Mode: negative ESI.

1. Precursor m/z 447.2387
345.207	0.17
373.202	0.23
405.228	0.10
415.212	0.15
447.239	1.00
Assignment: Composition C25H35O7-; not identified further. Confidence 1.00.

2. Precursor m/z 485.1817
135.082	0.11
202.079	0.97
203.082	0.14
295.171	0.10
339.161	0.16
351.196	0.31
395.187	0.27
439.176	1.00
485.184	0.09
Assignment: Composition C26H29O9-; not identified further. Confidence 1.00.

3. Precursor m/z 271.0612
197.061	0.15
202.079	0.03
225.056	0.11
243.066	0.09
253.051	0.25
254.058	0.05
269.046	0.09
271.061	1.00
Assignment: Composition C15H11O5-; not identified further. Confidence 1.00.

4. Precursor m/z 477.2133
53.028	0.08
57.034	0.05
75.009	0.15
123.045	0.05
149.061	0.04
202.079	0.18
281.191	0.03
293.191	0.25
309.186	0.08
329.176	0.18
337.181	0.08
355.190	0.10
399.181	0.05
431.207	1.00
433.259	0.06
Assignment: Composition C25H33O9-; not identified further. Confidence 0.99.

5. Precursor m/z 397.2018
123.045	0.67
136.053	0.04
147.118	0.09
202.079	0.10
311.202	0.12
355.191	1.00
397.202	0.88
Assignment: Composition C24H29O5-; not identified further. Confidence 1.00.
